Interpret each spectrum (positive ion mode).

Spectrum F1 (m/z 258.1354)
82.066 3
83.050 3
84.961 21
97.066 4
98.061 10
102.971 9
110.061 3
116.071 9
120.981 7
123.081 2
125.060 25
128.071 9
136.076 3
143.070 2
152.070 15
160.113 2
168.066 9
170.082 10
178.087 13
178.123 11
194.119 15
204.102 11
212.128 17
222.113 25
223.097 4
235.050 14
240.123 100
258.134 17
C12H20NO5+; most likely C12H19NO5 as [M+H]+. No structure assigned. Observed at 565 s.
Peak assignments: 97.066: C6H9O+; 98.061: C5H8NO+; 116.071: C5H10NO2+; 125.060: C7H9O2+; 128.071: C6H10NO2+; 152.070: C8H10NO2+; 168.066: C8H10NO3+; 170.082: C8H12NO3+; 178.087: C10H12NO2+; 178.123: C11H16NO+; 194.119: C11H16NO2+; 204.102: C12H14NO2+; 212.128: C11H18NO3+; 222.113: C12H16NO3+; 240.123: C12H18NO4+; 258.134: C12H20NO5+ precursor

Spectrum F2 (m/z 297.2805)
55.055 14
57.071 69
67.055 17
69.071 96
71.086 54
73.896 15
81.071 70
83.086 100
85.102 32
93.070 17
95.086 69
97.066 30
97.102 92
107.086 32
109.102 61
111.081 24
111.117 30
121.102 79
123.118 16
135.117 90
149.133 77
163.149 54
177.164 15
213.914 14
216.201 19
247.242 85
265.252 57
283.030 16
Composition C19H37O2+; not identified further. Class: Fatty Acyls. Observed at 566 s.
Peak assignments: 57.071: C4H9+; 67.055: C5H7+; 69.071: C5H9+; 71.086: C5H11+; 81.071: C6H9+; 83.086: C6H11+; 85.102: C6H13+; 93.070: C7H9+; 95.086: C7H11+; 97.066: C6H9O+; 97.102: C7H13+; 107.086: C8H11+; 109.102: C8H13+; 111.081: C7H11O+; 111.117: C8H15+; 121.102: C9H13+; 123.118: C9H15+; 135.117: C10H15+; 149.133: C11H17+; 163.149: C12H19+; 247.242: C18H31+; 265.252: C18H33O+

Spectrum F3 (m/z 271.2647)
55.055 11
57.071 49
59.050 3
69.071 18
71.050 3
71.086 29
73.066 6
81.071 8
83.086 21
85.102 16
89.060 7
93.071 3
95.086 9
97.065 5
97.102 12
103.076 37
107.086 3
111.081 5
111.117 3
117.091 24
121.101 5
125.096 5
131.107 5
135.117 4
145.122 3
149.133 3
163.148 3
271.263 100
C17H35O2+; most likely C17H34O2 as [M+H]+. No structure assigned. Observed at 567 s.
Chance of each structure for C17H34O2 [M+H]+: Methyl hexadecanoate, CCCCCCCCCCCCCCCC(=O)OC, p=0.38; something else, p=0.62
Peak assignments: 55.055: C4H7+; 57.071: C4H9+; 59.050: C3H7O+; 69.071: C5H9+; 71.050: C4H7O+; 71.086: C5H11+; 73.066: C4H9O+; 81.071: C6H9+; 83.086: C6H11+; 85.102: C6H13+; 93.071: C7H9+; 95.086: C7H11+; 97.065: C6H9O+; 97.102: C7H13+; 103.076: C5H11O2+; 107.086: C8H11+; 111.081: C7H11O+; 111.117: C8H15+; 117.091: C6H13O2+; 121.101: C9H13+; 125.096: C8H13O+; 131.107: C7H15O2+; 135.117: C10H15+; 145.122: C8H17O2+; 149.133: C11H17+; 271.263: C17H35O2+ precursor

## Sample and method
Organism or sample type: Streptomyces coelicolor
Mass spectrometer: Diones UltiMate 3000
Preparation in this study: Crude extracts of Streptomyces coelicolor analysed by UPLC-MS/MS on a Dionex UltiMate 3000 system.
Title: Streptomyces data August 2019
Accession: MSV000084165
